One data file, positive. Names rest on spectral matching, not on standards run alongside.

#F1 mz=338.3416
MODERATE (10–50 %)	55.0552 [C4H7+] 71.0865 [C5H11+] 81.0708 [C6H9+] 95.0864 [C7H11+] 100.0765 [C5H10NO+] 109.1019 [C8H13+] 111.1176 [C8H15+] 114.0921 [C6H12NO+] 121.1019 135.1175
INTENSE (> 50 %)	57.0709 [C4H9+] 69.0708 [C5H9+] 83.0864 [C6H11+] 97.1020 [C7H13+]
-> [M+H]+ of FA 22:1 amide, C22H43NO; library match, given at the level the spectrum supports. Compound class: fatty acid amide. tR 8.4 min.

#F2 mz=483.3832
MODERATE (10–50 %)	69.0704 [C5H9+] 133.0860 133.1013 189.1639 [C14H21+] 269.2262 [C20H29+] 423.3223
INTENSE (> 50 %)	81.0703 [C6H9+] 89.0601 95.0859 [C7H11+] 107.0858 [C8H11+] 109.1013 [C8H13+] 121.1014 123.1169 135.1168
-> Formula only (level 4): C32H50O3, [M+H]+. tR 8.6 min.

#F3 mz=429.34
MODERATE (10–50 %)	85.1021 97.1022 [C7H13+] 159.1178 167.0713 175.1130 [C12H15O+] 411.3647
INTENSE (> 50 %)	57.0709 [C4H9+] 69.0709 [C5H9+] 71.0865 [C5H11+] 81.0709 [C6H9+] 83.0866 [C6H11+] 95.0865 [C7H11+] 109.1021 [C8H13+] 165.0920
-> C28H44O3, [M+H]+: Ergosterol peroxide or an isomer (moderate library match). C1(O)CCC2(C)C3CCC4(C)C(C(C)C=CC(C)C(C)C)CCC4C34C=CC2(C1)OO4. Class: Steroids and steroid derivatives. tR 8.7 min.

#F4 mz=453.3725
MODERATE (10–50 %)	81.0705 [C6H9+] 95.0861 [C7H11+] 107.0861 [C8H11+] 109.1016 [C8H13+] 119.0857 [C9H11+] 121.1015 133.1015 135.1171 147.1173 149.1321 [C11H17+] 175.1488 [C13H19+] 189.1641 [C14H21+] 191.1798 [C14H23+]
INTENSE (> 50 %)	203.1798 [C15H23+]
-> Katonic acid methyl ester, C31H50O3, [M+H-H2O]+, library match (level 2). SMILES COC(=O)C1(C)CCC2(C)CCC3(C)C(=CCC4C5(C)CCC(O)C(C)(C)C5CCC43C)C2C1 Isomers are not excluded. Class: Lipids and lipid-like molecules > Prenol lipids. tR 9.1 min.

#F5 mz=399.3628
FAINT (≤ 10 %)	57.0706 69.0705 71.0861 [C5H11+] 81.0704 [C6H9+] 83.0497 [C5H7O+] 83.0860 97.1015 [C7H13+] 109.1014 110.0685 399.3624 [precursor]
MODERATE (10–50 %)	95.0859 [C7H11+] 123.0806 [C8H11O+]
INTENSE (> 50 %)	97.0652 [C6H9O+] 109.0651 [C7H9O+]
-> Putatively Brassicasterol (C28H46O, [M+H]+): CC(C)C(C)C=CC(C)C1CCC2C3CC=C4CC(O)CCC4(C)C3CCC12C Stereochemistry is not determined. Compound class: Lipids and lipid-like molecules > Steroids and steroid derivatives. tR 9.6 min.

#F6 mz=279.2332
FAINT (≤ 10 %)	55.0552 [C4H7+] 69.0708 [C5H9+] 93.0707 [C7H9+] 107.0861 [C8H11+] 121.1015 131.0862 [C10H11+] 135.1174 137.1333 [C10H17+] 173.1336
MODERATE (10–50 %)	109.1020 [C8H13+] 123.1175
INTENSE (> 50 %)	67.0552 [C5H7+] 81.0708 [C6H9+] 95.0864 [C7H11+]
-> FA 18:3, C18H30O2, [M+H]+ (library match). Compound class: fatty acid. tR 10.0 min.

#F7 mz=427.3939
MODERATE (10–50 %)	69.0706 [C5H9+] 81.0705 [C6H9+] 83.0861 107.0859 [C8H11+] 121.1015 123.1171 135.1169 137.1326 [C10H17+] 149.1326 [C11H17+] 163.1481 191.1797 [C14H23+] 205.1952
INTENSE (> 50 %)	95.0860 [C7H11+] 109.1015 [C8H13+]
-> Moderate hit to lanosterol, CC(C)=CCCC(C)C1CCC2(C)C3=C(CCC12C)C1(C)CCC(O)C(C)(C)C1CC3; C30H50O as [M+H]+. The formula is firmer than the structure. (Prenol lipids). tR 10.3 min.

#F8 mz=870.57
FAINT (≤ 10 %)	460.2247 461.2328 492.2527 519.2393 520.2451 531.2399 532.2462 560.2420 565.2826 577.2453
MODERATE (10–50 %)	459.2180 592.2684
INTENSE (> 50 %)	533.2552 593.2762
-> Unassigned. tR 10.5 min.

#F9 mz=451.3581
INTENSE (> 50 %)	81.0705 [C6H9+] 95.0860 [C7H11+] 107.0861 [C8H11+] 109.1017 [C8H13+] 133.1013 147.1172 149.1326 [C11H17+] 163.1483 [C12H19+] 175.1485 [C13H19+] 189.1642 [C14H21+] 201.1640 [C15H21+] 203.1796 [C15H23+] 215.1790 [C16H23+] 391.3364 [C29H43+ loss of C2H4O2]
-> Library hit: methyl betulonate; C31H48O3; [M+H-H2O]+; C=C(C)C1CCC2(C(=O)OC)CCC3(C)C(CCC4C5(C)CCC(=O)C(C)(C)C5CCC43C)C12. Class: Prenol lipids. tR 10.5 min.

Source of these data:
Organism or sample type: Euphorbiaceae
MS platform: Q-Exactive Plus
Preparation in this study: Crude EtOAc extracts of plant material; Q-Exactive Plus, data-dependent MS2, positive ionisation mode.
Material: plant crude extract
Setting: New Caledonia
Extract: ethyl acetate
Method: Q-Exactive Plus, ddMS2, positive mode
Dataset: New Caledonian Euphorbiaceae part1
